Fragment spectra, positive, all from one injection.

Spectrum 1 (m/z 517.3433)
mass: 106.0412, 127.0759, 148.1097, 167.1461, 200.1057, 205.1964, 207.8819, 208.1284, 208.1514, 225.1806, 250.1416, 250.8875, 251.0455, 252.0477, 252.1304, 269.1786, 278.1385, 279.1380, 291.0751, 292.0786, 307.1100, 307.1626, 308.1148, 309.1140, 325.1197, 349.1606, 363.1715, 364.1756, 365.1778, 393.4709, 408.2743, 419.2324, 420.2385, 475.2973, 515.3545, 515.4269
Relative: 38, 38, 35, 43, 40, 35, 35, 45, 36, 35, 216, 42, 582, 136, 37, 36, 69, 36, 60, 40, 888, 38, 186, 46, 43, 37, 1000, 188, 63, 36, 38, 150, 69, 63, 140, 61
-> Ion C31H50O4P+, likely [M+H]+ of C31H49O4P; structure open. Class: Organic phosphoric acids and derivatives. Estimated probability 0.91. Eluted at 10.3 min.
Chance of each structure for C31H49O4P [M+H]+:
CC(C)OP(=O)(Oc1ccc(C(C)(C)C)cc1C(C)(C)C)Oc1ccc(C(C)(C)C)cc1C(C)(C)C (in silico), p=14%
CCCOP(=O)(Oc1ccc(C(C)(C)C)cc1C(C)(C)C)Oc1ccc(C(C)(C)C)cc1C(C)(C)C (in silico), p=6%
none of these, p=80%

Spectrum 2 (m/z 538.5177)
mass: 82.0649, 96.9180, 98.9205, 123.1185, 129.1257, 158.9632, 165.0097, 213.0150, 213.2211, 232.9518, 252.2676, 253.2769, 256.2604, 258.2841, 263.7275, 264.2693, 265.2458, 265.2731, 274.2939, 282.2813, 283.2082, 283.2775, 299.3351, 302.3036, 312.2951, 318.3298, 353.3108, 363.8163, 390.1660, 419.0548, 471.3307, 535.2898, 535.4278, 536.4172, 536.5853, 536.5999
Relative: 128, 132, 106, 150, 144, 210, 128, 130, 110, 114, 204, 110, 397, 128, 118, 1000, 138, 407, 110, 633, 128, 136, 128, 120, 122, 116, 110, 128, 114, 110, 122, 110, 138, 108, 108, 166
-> Lipid: Cer 18:1;O2/16:0 (C34H67NO3, [M+H]+). Double-bond positions are not determined. Eluted at 12.5 min.

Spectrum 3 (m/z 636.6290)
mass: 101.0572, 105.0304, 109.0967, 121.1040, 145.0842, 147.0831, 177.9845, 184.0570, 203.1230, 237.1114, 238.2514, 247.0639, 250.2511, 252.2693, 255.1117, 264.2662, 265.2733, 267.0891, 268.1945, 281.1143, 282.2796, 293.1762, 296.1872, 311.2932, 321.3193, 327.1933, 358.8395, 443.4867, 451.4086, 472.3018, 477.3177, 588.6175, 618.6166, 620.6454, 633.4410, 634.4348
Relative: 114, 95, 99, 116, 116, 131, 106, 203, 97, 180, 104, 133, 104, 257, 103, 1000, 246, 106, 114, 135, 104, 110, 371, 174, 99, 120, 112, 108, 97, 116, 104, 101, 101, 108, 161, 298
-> [M+H]+ of Cer 18:1;O2/23:0, C41H81NO3 (rule-based lipid annotation). Eluted at 10.7 min.

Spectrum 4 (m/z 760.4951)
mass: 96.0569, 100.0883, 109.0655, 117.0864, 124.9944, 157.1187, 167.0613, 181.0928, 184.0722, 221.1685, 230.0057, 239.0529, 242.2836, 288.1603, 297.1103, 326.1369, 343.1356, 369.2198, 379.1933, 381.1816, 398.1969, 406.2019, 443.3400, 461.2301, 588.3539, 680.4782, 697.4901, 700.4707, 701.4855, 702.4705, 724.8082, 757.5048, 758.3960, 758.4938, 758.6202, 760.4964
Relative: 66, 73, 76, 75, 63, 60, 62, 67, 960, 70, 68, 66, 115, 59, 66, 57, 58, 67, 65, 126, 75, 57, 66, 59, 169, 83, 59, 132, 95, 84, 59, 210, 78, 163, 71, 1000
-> Formula only (level 4): ion C43H71NO8P+; adduct uncertain. Eluted at 9.6 min.

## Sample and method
MS platform: maXis
Study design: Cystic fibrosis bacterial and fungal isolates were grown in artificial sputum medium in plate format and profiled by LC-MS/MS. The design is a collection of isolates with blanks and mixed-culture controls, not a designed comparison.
Run type: blank
Data set: CF Strains ASM Media
MassIVE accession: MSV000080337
